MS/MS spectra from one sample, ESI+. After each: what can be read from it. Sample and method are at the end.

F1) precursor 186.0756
57.0337 = 7.11 [C3H5O+]
60.0445 = 4.73 [C2H6NO+]
69.0334 = 6.37 [C4H5O+]
84.0442 = 32.59 [C4H6NO+]
85.0282 = 100.00 [C4H5O2+]
96.0440 = 5.35 [C5H6NO+]
97.0281 = 6.43 [C5H5O2+]
98.0598 = 6.88 [C5H8NO+]
113.9634 = 5.54
114.0546 = 58.06 [C5H8NO2+]
122.0597 = 9.25 [C7H8NO+]
126.0546 = 29.69 [C6H8NO2+]
127.0386 = 7.06 [C6H7O3+]
138.0545 = 6.23 [C7H8NO2+]
140.0701 = 7.81 [C7H10NO2+]
144.0651 = 8.75 [C6H10NO3+]
168.0644 = 6.35 [C8H10NO3+]
186.0756 = 67.29 [C8H12NO4+ precursor]
ID: Ion formula C8H12NO4+; adduct and structure open. Eluted at 2 s.

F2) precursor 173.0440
53.0388 = 13.34 [C4H5+]
55.0180 = 16.14 [C3H3O+]
57.0336 = 10.14 [C3H5O+]
67.0542 = 7.80 [C5H7+]
69.0334 = 100.00 [C4H5O+]
71.0490 = 17.75 [C4H7O+]
81.0333 = 79.20 [C5H5O+]
81.0697 = 22.95
83.0489 = 7.68 [C5H7O+]
85.0282 = 31.64 [C4H5O2+]
95.0489 = 6.78 [C6H7O+]
97.0281 = 19.31 [C5H5O2+]
99.0438 = 28.17 [C5H7O2+]
109.0281 = 12.70 [C6H5O2+]
109.0645 = 7.41
127.0386 = 25.56 [C6H7O3+]
137.0594 = 8.23
173.0437 = 15.37 [C7H9O5+ precursor]
ID: Ion formula C7H9O5+; adduct and structure open. Eluted at 3 s.

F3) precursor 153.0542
55.0544 = 15.17 [C4H7+]
65.0386 = 16.27 [C5H5+]
67.0542 = 15.77 [C5H7+]
69.0334 = 23.66 [C4H5O+]
79.0540 = 76.07 [C6H7+]
81.0333 = 18.42 [C5H5O+]
83.0489 = 45.85 [C5H7O+]
85.0282 = 38.92 [C4H5O2+]
93.0696 = 17.04
95.0489 = 25.71 [C6H7O+]
97.0282 = 14.98 [C5H5O2+]
97.0646 = 33.47 [C6H9O+]
107.0488 = 100.00 [C7H7O+]
107.0852 = 15.92
111.0438 = 50.49 [C6H7O2+]
125.0594 = 64.21 [C7H9O2+]
135.0438 = 31.32 [C8H7O2+]
153.0542 = 92.97 [C8H9O3+ precursor]
ID: Ion formula C8H9O3+; adduct and structure open. Eluted at 3 s.

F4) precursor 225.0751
69.0334 = 42.65 [C4H5O+]
79.0540 = 45.95 [C6H7+]
81.0333 = 68.70 [C5H5O+]
81.0696 = 46.36 [C6H9+]
85.0281 = 38.62 [C4H5O2+]
91.0539 = 47.36 [C7H7+]
95.0488 = 63.23 [C6H7O+]
105.0695 = 56.69 [C8H9+]
123.0436 = 40.41 [C7H7O2+]
133.0644 = 46.14 [C9H9O+]
137.0229 = 53.27 [C7H5O3+]
137.0593 = 43.55 [C8H9O2+]
147.0436 = 39.09 [C9H7O2+]
161.0591 = 84.52 [C10H9O2+]
165.0540 = 40.19 [C9H9O3+]
179.0696 = 67.09 [C10H11O3+]
207.0646 = 96.73 [C11H11O4+]
225.0748 = 100.00 [C11H13O5+ precursor]
ID: Ion formula C11H13O5+; adduct and structure open. Eluted at 3 s.

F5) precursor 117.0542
53.0388 = 6.92 [C4H5+]
57.0336 = 5.68 [C3H5O+]
69.0334 = 100.00 [C4H5O+]
71.0490 = 40.80 [C4H7O+]
73.0282 = 8.91 [C3H5O2+]
81.0333 = 6.65 [C5H5O+]
99.0437 = 33.54 [C5H7O2+]
117.0542 = 14.15 [C5H9O3+ precursor]
ID: Ion formula C5H9O3+; adduct and structure open. Eluted at 11 s.

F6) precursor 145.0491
53.0388 = 16.35 [C4H5+]
55.0180 = 10.82 [C3H3O+]
57.0337 = 12.46 [C3H5O+]
61.0285 = 5.54 [C2H5O2+]
69.0334 = 41.97 [C4H5O+]
71.0126 = 5.62 [C3H3O2+]
71.0490 = 30.96 [C4H7O+]
73.0283 = 5.75 [C3H5O2+]
81.0333 = 27.51 [C5H5O+]
83.0126 = 11.41 [C4H3O2+]
85.0281 = 49.54 [C4H5O2+]
87.0074 = 22.56 [C3H3O3+]
97.0282 = 16.52 [C5H5O2+]
99.0438 = 100.00 [C5H7O2+]
109.0283 = 9.55 [C6H5O2+]
127.0385 = 45.14 [C6H7O3+]
145.0491 = 54.25 [C6H9O4+ precursor]
ID: Ion formula C6H9O4+; adduct and structure open. Eluted at 12 s.

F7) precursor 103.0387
57.0336 = 49.61 [C3H5O+]
85.0281 = 100.00 [C4H5O2+]
103.0387 = 72.41 [C4H7O3+ precursor]
ID: C4H7O3+; most likely C4H6O3 as [M+H]+. No structure assigned. Eluted at 12 s.
Possible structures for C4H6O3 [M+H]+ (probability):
  0.26 Acetoacetic acid, CC(=O)CC(=O)O
  0.09 Succinic acid semialdehyde, O=CCCC(=O)O
  0.65 not listed

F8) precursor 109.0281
53.0388 = 47.88 [C4H5+]
55.0180 = 6.80 [C3H3O+]
67.0542 = 13.66
81.0333 = 100.00 [C5H5O+]
81.0697 = 5.01
109.0281 = 39.40 [C6H5O2+ precursor]
ID: Ion formula C6H5O2+; adduct and structure open. Eluted at 12 s.

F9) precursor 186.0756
57.0336 = 8.20 [C3H5O+]
60.0445 = 6.43 [C2H6NO+]
69.0334 = 7.76 [C4H5O+]
72.9370 = 21.06
84.0442 = 38.79 [C4H6NO+]
85.0282 = 100.00 [C4H5O2+]
97.0281 = 5.87 [C5H5O2+]
98.0598 = 7.31 [C5H8NO+]
113.9634 = 31.62
114.0546 = 56.15 [C5H8NO2+]
122.0596 = 9.05 [C7H8NO+]
126.0546 = 34.67 [C6H8NO2+]
127.0386 = 9.82 [C6H7O3+]
138.0545 = 6.53 [C7H8NO2+]
140.0702 = 7.71 [C7H10NO2+]
144.0652 = 9.62 [C6H10NO3+]
168.0645 = 8.48 [C8H10NO3+]
186.0756 = 79.74 [C8H12NO4+ precursor]
ID: Ion formula C8H12NO4+; adduct and structure open. Eluted at 13 s.

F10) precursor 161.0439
55.0180 = 18.57 [C3H3O+]
57.0336 = 15.64 [C3H5O+]
69.0334 = 89.60 [C4H5O+]
71.0126 = 11.24 [C3H3O2+]
73.0282 = 18.86 [C3H5O2+]
85.0282 = 37.23 [C4H5O2+]
87.0438 = 14.05 [C4H7O2+]
97.0282 = 98.00 [C5H5O2+]
99.0074 = 23.55 [C4H3O3+]
101.0230 = 9.28 [C4H5O3+]
105.0696 = 15.50
113.0230 = 100.00 [C5H5O3+]
115.0386 = 42.02 [C5H7O3+]
125.0230 = 19.21 [C6H5O3+]
133.0643 = 8.87
137.9866 = 11.91
143.0335 = 21.18 [C6H7O4+]
161.0442 = 16.04 [C6H9O5+ precursor]
ID: Ion formula C6H9O5+; adduct and structure open. Eluted at 13 s.
Possible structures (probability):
  0.23 Glucono-1,5-lactone, O=C1OC(CO)C(O)C(O)C1O as [M+H-H2O]+
  0.11 ribo-Hexos-3-ulose, O=CC(O)C(=O)C(O)C(O)CO as [M+H-H2O]+
  0.09 3-dehydrolevoglucosan, O=C1C(O)C2COC(O2)C1O as [M+H]+
  0.05 Gluconic acid, O=C(O)C(O)C(O)C(O)C(O)CO as [M+H-2H2O]+
  0.52 not listed

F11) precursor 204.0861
60.0445 = 100.00 [C2H6NO+]
61.0285 = 7.03 [C2H5O2+]
68.0494 = 21.81 [C4H6N+]
84.0441 = 55.66 [C4H6NO+]
85.0281 = 23.00 [C4H5O2+]
96.0441 = 33.72 [C5H6NO+]
97.0281 = 32.74 [C5H5O2+]
98.0597 = 5.49 [C5H8NO+]
99.0436 = 5.03 [C5H7O2+]
110.0597 = 7.66 [C6H8NO+]
114.0546 = 30.96 [C5H8NO2+]
126.0545 = 29.27 [C6H8NO2+]
127.0385 = 6.09 [C6H7O3+]
138.0545 = 11.80 [C7H8NO2+]
144.0651 = 6.69 [C6H10NO3+]
168.0648 = 7.62 [C8H10NO3+]
186.0757 = 6.29 [C8H12NO4+]
204.0859 = 55.27 [C8H14NO5+ precursor]
ID: Ion formula C8H14NO5+; adduct and structure open. Eluted at 13 s.

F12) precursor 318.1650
55.0545 = 8.29 [C4H7+]
70.0650 = 5.64 [C4H8N+]
72.0806 = 100.00 [C4H10N+]
84.0441 = 11.27 [C4H6NO+]
86.0961 = 19.52 [C5H12N+]
102.0548 = 7.03 [C4H8NO2+]
112.8954 = 6.46
130.0494 = 9.87 [C5H8NO3+]
143.1175 = 27.03 [C7H15N2O+]
148.0600 = 38.89 [C5H10NO4+]
154.9411 = 5.55
171.1123 = 29.88 [C8H15N2O2+]
172.9519 = 4.04
201.9330 = 5.71
219.0969 = 26.78 [C8H15N2O5+]
276.0077 = 4.35
318.1688 = 4.55 [C13H24N3O6+ precursor]
ID: C13H24N3O6+; most likely C13H23N3O6 as [M+H]+. No structure assigned. Eluted at 19 s.
Possible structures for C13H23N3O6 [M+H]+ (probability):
  0.21 Val-Ala-Glu, CC(NC(=O)C(N)C(C)C)C(=O)NC(CCC(=O)O)C(=O)O
  0.79 not listed

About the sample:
Species: Mus musculus
Mass spectrometer: Q Exactive
Sample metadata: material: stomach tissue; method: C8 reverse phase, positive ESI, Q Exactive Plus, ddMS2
Project: Mice GIMap Stomach Positive
Accession: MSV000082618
